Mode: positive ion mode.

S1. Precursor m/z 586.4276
# Big peaks (30-100%)
586.4277 [precursor]
# Mid-size peaks (10-30%)
91.0507, 117.0688 [C9H9+], 163.0824, 295.1494, 401.2173, 569.3995 [C30H58NaO8+], 570.4072
# Small peaks (0-10%)
371.2253, 451.3652
Assignment: Composition C30H61NNaO8+; not identified further. This ion alone may not settle the call. (p = 0.92). Elutes at 31.6 min.

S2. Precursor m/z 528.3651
# Big peaks (30-100%)
105.0685 [C8H9+], 475.3192 [C32H43O3+], 476.3210
# Mid-size peaks (10-30%)
353.2484 [C24H33O2+], 457.3111 [C32H41O2+]
# Small peaks (0-10%)
103.0512, 335.2357 [C24H31O+], 458.3115, 477.3285, 528.3676 [precursor]
Assignment: Ion C32H50NO5+, likely [M+NH4]+ of C32H46O5; structure open. (p = 0.98). Elutes at 25.7 min.

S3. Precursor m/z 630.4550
# Big peaks (30-100%)
630.4565 [precursor]
# Mid-size peaks (10-30%)
415.2563
# Small peaks (0-10%)
91.0484, 163.0773, 295.1552, 327.1909, 445.2412 [C20H38NaO9+], 613.4194 [C32H62NaO9+], 614.4438, 628.4556
Assignment: Composition C32H65NNaO9+; not identified further. This ion alone may not settle the call. (p = 0.98). Elutes at 31.5 min.

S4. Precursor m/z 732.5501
# Big peaks (30-100%)
591.5331 [C38H71O4+], 592.5361
# Mid-size peaks (10-30%)
593.5389, 732.5511 [precursor]
# Small peaks (0-10%)
547.3379 [C28H52O8P+], 548.3365 [C27H51NO8P+], 633.4592 [C38H66O5P+], 634.4772 [C34H69NO7P+], 719.4895, 730.5654
Assignment: Level 3: PE 35:1 | C40H78NO8P | [M+H]+. Elutes at 26.2 min.

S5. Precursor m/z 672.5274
# Big peaks (30-100%)
655.4958 [C34H71O11+], 672.5245 [precursor]
# Mid-size peaks (10-30%)
656.4974
# Small peaks (0-10%)
117.0897 [C6H13O2+], 133.0842 [C6H13O3+], 285.2796 [C18H37O2+], 329.3036 [C20H41O3+], 459.2822 [C20H43O11+], 460.2794, 657.5011
Assignment: Composition C34H74NO11+; not identified further. (p = 0.97). Elutes at 30.1 min.

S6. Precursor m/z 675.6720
# Big peaks (30-100%)
338.3399 [C22H44NO+]
# Mid-size peaks (10-30%)
339.3446, 663.4515
# Small peaks (0-10%)
321.3147 [C22H41O+], 322.3189, 340.3413, 495.2604
Assignment: Composition C44H87N2O2+; not identified further. (p = 0.99). Elutes at 34.2 min.

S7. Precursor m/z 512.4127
# Big peaks (30-100%)
327.2023 [C14H31O8+], 495.3869 [C26H55O8+]
# Mid-size peaks (10-30%)
133.0853 [C6H13O3+], 283.1758 [C12H27O7+], 301.2781, 328.2069, 496.3849 [C25H54NO8+]
# Small peaks (0-10%)
302.2759, 407.3358 [C22H47O6+], 510.5529
Assignment: Composition C26H58NO8+; not identified further. (p = 0.99). Elutes at 27.1 min.

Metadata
Species: Bacteria (unidentified marine isolate)
Instrument: micrOTOF-Q II
Study design: Marine bacteria isolates were grown in A1 liquid medium and extracted with ethyl acetate for molecular networking. Isolates are annotated with insecticidal and cytotoxic activity and origin.
Extract: ethyl acetate
Medium: A1 liquid medium
Material: bacterial culture extract
Method: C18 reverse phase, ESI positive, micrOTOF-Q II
Insecticidal activity class: C
Project: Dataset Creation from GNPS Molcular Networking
